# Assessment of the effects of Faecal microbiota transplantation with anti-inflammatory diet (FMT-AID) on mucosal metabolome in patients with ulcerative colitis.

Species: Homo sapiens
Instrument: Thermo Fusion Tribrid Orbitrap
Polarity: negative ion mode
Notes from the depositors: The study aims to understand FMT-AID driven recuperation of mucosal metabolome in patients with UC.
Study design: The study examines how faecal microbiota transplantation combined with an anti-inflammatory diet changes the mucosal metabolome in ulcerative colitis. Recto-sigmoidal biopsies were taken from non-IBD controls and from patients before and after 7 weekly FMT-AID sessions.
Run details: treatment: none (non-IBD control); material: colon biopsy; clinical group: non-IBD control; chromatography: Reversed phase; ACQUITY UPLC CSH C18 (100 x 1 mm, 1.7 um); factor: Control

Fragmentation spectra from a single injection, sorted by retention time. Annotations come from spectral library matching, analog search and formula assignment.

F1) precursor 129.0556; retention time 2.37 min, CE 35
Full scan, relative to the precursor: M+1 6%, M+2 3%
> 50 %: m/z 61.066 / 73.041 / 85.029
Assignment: The ion is C6H9O3-.
Ranked candidates for C6H10O3 [M-H]-: 2-Oxohexanoic acid, CCCCC(=O)C(=O)O 28%; none of these 72%
Fragment ions: 85.029 C4H5O2- loss of C2H4O

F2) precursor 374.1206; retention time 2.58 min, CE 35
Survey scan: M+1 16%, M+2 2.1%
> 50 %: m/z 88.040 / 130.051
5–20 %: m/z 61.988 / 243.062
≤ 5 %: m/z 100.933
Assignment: Formula only (level 4): C14H21N3O9, [M-H]-.
Fragment ions: 243.062 C9H11N2O6- loss of C5H9NO3; 130.051 C5H8NO3-; 88.040 C3H6NO2-

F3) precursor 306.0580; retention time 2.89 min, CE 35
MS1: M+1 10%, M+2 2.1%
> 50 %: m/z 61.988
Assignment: Formula only (level 4): ion C9H12N3O9-; adduct uncertain.

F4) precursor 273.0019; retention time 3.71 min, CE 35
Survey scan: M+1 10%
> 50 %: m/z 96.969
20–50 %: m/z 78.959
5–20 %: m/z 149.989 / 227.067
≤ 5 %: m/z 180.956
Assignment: Ion C6H10O10P-, likely [M-H]- of C6H11O10P; structure open. Class: Organooxygen compounds.
Ranked candidates for C6H11O10P [M-H]-: 6-phospho-2-dehydro-gluconate, O=C(O)C(=O)C(O)C(O)C(O)COP(=O)(O)O 7%; 2,3,4-trihydroxy-6-oxo-5-phosphonooxyhexanoic acid, O=CC(OP(=O)(O)O)C(O)C(O)C(O)C(=O)O 5%; none of these 88%
Fragment ions: 96.969 H2O4P- loss of C6H8O6; 78.959 O3P- loss of C6H10O7

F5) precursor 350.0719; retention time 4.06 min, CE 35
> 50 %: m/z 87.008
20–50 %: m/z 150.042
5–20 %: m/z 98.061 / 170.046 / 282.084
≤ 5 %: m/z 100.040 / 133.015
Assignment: Ion C11H13N5NaO7-, likely [M-H+HCOONa]- of C10H13N5O5; structure open. This ion alone may not settle the call.
Fragment ions: 282.084 C10H12N5O5- loss of CHNaO2; 170.046 C7H8NO4- loss of C4H5N4NaO3; 150.042 C5H4N5O-; 98.061 C5H8NO-; 87.008 C3H3O3-

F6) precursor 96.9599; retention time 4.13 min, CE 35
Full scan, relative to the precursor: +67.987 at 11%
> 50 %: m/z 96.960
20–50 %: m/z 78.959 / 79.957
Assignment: The ion is HO4S-. May be an in-source fragment.

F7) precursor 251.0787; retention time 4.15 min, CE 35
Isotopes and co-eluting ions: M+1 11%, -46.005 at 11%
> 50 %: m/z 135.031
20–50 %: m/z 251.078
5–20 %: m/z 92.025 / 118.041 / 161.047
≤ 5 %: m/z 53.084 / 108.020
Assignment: [M-H]-, C10H12N4O4, O=c1[nH]cnc2c1ncn2C1CC(O)C(CO)O1, Deoxyinosine [level 2].
Fragment ions: 251.078 C10H11N4O4- (precursor); 161.047 C7H5N4O- loss of C3H6O3; 135.031 C5H3N4O- (*n1cnc2c(=O)[nH]cnc21); 118.041 C6H4N3- loss of C4H7NO4; 108.020 C4H2N3O- loss of C6H9NO3; 92.025 C4H2N3- loss of C6H9NO4

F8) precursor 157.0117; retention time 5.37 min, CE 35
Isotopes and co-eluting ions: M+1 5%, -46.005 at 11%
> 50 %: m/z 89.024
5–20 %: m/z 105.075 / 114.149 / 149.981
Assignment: The ion is C4H6NaO5-. This ion alone may not settle the call.
Fragment ions: 89.024 C3H5O3- loss of CHNaO2

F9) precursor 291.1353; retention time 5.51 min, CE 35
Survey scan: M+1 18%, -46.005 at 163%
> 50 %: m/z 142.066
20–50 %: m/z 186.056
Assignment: Tentative composition C15H19N2O4-.
Fragment ions: 186.056 C11H8NO2- loss of C4H11NO2; 142.066 C10H8N- loss of C5H11NO4

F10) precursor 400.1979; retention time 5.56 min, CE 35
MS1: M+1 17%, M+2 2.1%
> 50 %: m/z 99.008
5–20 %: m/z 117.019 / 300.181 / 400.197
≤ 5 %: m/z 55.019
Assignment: Tentative composition C19H30NO8-.
Fragment ions: 400.197 C19H30NO8- (precursor); 300.181 C15H26NO5- loss of C4H4O3; 117.019 C4H5O4-; 99.008 C4H3O3-

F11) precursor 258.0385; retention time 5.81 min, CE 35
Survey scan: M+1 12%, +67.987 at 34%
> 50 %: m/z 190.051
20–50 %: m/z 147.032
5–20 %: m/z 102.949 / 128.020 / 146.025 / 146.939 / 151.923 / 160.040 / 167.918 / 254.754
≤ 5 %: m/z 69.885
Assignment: Ion C11H9NNaO5-, likely [M-H+HCOONa]- of C10H9NO3; structure open. This ion alone may not settle the call.
Fragment ions: 190.051 C10H8NO3- loss of CHNaO2; 160.040 C9H6NO2- loss of C2H3NaO3; 147.032 C8H5NO2-•

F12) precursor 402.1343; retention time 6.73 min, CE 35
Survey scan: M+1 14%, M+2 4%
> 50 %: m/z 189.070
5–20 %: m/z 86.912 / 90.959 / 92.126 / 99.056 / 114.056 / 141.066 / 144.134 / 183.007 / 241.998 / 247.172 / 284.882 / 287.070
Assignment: Ion C16H24N3O7S-, likely [M-H]- of C16H25N3O7S; structure open. Class: Carboxylic acids and derivatives.
Ranked candidates for C16H25N3O7S [M-H]-: CSCCC(NC(C)=O)C(=O)NC(CC(=O)O)C(=O)N1CCCC1C(=O)O (in silico) 23%; none of these 77%
Fragment ions: 287.070 C11H15N2O5S- loss of C5H9NO2; 183.007 C3H7N2O5S-; 141.066 C6H9N2O2-; 114.056 C5H8NO2-; 99.056 C4H7N2O-

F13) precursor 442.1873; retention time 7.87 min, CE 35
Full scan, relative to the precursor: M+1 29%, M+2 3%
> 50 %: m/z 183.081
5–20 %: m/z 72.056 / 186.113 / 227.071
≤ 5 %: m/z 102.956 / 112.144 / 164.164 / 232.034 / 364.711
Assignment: The ion is C24H28NO7-.
Fragment ions: 227.071 C14H11O3-; 186.113 C9H16NO3-; 183.081 C13H11O-

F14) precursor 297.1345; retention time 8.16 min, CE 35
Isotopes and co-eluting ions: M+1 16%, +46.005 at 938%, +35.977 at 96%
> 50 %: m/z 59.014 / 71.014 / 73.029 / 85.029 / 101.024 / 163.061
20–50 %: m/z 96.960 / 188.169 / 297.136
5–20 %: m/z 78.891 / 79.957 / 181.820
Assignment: The ion is C15H21O6-.
Fragment ions: 297.136 C15H21O6- (precursor); 163.061 C6H11O5- loss of C9H10O; 101.024 C4H5O3- loss of C11H16O3; 85.029 C4H5O2-; 73.029 C3H5O2-; 71.014 C3H3O2-; 59.014 C2H3O2-

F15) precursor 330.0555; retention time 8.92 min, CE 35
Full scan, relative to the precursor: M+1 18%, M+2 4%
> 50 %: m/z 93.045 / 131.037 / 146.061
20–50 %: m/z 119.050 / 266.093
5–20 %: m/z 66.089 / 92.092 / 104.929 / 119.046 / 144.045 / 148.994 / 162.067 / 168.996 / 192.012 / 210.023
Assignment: [M-H]- of Piroxicam (C15H13N3O4S); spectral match. CN1C(C(O)=Nc2ccccn2)=C(O)c2ccccc2S1(=O)=O The isomer CN1C(C(=O)Nc2ccccn2)C(=O)c2ccccc2S1(=O)=O fits about as well. Class: Benzothiazines.
Fragment ions: 266.093 C15H12N3O2- loss of O2S; 210.023 C9H8NO3S- loss of C6H4N2O; 192.012 C9H6NO2S- loss of C6H6N2O2; 168.996 C7H5O3S- loss of C8H7N3O; 162.067 C8H8N3O- loss of C7H4O3S; 146.061 C9H8NO- loss of C6H4N2O3S; 144.045 C9H6NO- loss of C6H6N2O3S; 131.037 C8H5NO-•; 119.050 C8H7O-; 93.045 C5H5N2-

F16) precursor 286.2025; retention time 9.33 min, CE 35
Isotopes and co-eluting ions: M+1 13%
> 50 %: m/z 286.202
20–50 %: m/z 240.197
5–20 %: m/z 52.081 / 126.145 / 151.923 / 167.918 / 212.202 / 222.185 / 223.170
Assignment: The ion is C15H28NO4-.
Fragment ions: 286.202 C15H28NO4- (precursor); 240.197 C14H26NO2- loss of CH2O2; 223.170 C14H23O2- loss of CH5NO2; 222.185 C14H24NO- loss of CH2O2 + H2O; 212.202 C13H26NO- loss of C2H2O3

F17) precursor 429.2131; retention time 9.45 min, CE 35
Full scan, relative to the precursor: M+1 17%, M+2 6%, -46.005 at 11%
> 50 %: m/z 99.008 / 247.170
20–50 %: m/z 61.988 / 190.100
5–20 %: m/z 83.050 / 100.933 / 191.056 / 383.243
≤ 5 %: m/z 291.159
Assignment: Tentative composition C21H33O9-.
Fragment ions: 291.159 C17H23O4- loss of C4H10O5; 247.170 C16H23O2- loss of C5H10O7; 191.056 C7H11O6-; 190.100 C12H14O2-•; 99.008 C4H3O3-; 83.050 C5H7O-

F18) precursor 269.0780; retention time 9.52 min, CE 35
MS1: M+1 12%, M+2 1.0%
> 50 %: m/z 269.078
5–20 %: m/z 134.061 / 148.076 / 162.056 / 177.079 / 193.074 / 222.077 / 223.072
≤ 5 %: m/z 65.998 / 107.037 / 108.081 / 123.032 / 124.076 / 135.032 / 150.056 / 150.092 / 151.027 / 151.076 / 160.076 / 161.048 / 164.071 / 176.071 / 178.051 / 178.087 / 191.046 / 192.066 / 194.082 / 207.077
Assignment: The ion is C11H13N2O6-.
Fragment ions: 269.078 C11H13N2O6- (precursor); 223.072 C10H11N2O4- loss of CH2O2; 207.077 C10H11N2O3- loss of CH2O3; 194.082 C10H12NO3- loss of CHNO3; 193.074 C10H11NO3-•; 192.066 C10H10NO3- loss of CH3NO3; 191.046 C9H7N2O3- loss of C2H6O3; 178.087 C10H12NO2- loss of CHNO4; 178.051 C9H8NO3- loss of C2H5NO3; 177.079 C10H11NO2-•; 176.071 C10H10NO2- loss of CH3NO4; 164.071 C9H10NO2- loss of C2H3NO4; 162.056 C9H8NO2- loss of C2H5NO4; 161.048 C9H7NO2-•; 160.076 C10H10NO- loss of CH3NO5; 151.076 C9H11O2- loss of C2H2N2O4; 151.027 C7H5NO3-•; 150.092 C9H12NO- loss of C2HNO5; 150.056 C8H8NO2- loss of C3H5NO4; 148.076 C9H10NO- loss of C2H3NO5; 135.032 C7H5NO2-•; 134.061 C8H8NO- loss of C3H5NO5; 124.076 C7H10NO- loss of C4H3NO5; 123.032 C6H5NO2-•; 108.081 C7H10N- loss of C4H3NO6; 107.037 C6H5NO-•; 65.998 C3NO-

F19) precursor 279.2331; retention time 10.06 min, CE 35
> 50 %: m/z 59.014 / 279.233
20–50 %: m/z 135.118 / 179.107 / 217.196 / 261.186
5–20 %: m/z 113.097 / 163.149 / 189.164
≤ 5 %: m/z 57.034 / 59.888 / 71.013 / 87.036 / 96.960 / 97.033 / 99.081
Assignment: Ion C18H31O2-, likely [M-H]- of C18H32O2; structure open. Class: Fatty Acyls.
Fragment ions: 279.233 C18H31O2- (precursor); 217.196 C16H25- loss of C2H6O2; 189.164 C14H21- loss of C4H10O2; 179.107 C11H15O2- loss of C7H16; 163.149 C12H19- loss of C6H12O2; 135.118 C10H15- loss of C8H16O2; 113.097 C7H13O- loss of C11H18O; 99.081 C6H11O- loss of C12H20O; 71.013 C3H3O2-; 59.014 C2H3O2-

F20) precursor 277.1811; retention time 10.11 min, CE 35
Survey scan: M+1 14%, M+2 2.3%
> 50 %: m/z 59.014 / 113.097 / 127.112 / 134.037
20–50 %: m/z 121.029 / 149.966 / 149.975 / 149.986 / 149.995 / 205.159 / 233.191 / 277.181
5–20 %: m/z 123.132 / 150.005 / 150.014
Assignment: Ion C17H25O3-, likely [M-H]- of C17H26O3; structure open.
Fragment ions: 277.181 C17H25O3- (precursor); 233.191 C16H25O- loss of CO2; 205.159 C14H21O- loss of C3H4O2; 134.037 C8H6O2-•; 127.112 C8H15O- loss of C9H10O2; 121.029 C7H5O2- loss of C10H20O; 113.097 C7H13O- loss of C10H12O2; 59.014 C2H3O2-

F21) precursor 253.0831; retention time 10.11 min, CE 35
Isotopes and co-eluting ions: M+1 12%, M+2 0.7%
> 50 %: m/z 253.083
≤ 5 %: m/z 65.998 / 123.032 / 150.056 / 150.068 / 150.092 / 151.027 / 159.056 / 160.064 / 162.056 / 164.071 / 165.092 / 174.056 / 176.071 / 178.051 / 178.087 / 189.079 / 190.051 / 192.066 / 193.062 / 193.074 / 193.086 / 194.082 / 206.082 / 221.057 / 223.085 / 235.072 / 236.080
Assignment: The ion is C11H13N2O5-. Class: Benzene and substituted derivatives.
Fragment ions: 253.083 C11H13N2O5- (precursor); 236.080 C11H12N2O4-•; 235.072 C11H11N2O4- loss of H2O; 221.057 C10H9N2O4- loss of CH4O; 194.082 C10H12NO3- loss of CHNO2; 193.074 C10H11NO3-•; 193.062 C9H9N2O3- loss of C2H4O2; 192.066 C10H10NO3- loss of CH3NO2; 190.051 C10H8NO3- loss of CH5NO2; 178.087 C10H12NO2- loss of CHNO3; 178.051 C9H8NO3- loss of C2H5NO2; 176.071 C10H10NO2- loss of CH3NO3; 174.056 C10H8NO2- loss of CH5NO3; 165.092 C10H13O2- loss of CN2O3; 164.071 C9H10NO2- loss of C2H3NO3; 162.056 C9H8NO2- loss of C2H5NO3; 160.064 C9H8N2O-•; 159.056 C9H7N2O- loss of C2H6O4; 151.027 C7H5NO3-•; 150.092 C9H12NO- loss of C2HNO4; 150.068 C9H10O2-•; 150.056 C8H8NO2- loss of C3H5NO3; 123.032 C6H5NO2-•; 65.998 C3NO- loss of C8H13NO4

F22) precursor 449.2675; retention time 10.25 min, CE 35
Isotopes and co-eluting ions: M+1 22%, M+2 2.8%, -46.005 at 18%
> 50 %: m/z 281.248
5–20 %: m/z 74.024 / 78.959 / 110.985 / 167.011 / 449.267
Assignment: The ion is C22H42O7P-. Class: Glycerophospholipids.
Fragment ions: 449.267 C22H42O7P- (precursor); 281.248 C18H33O2- loss of C4H9O5P; 167.011 C4H8O5P-; 110.985 CH4O4P-; 78.959 O3P-
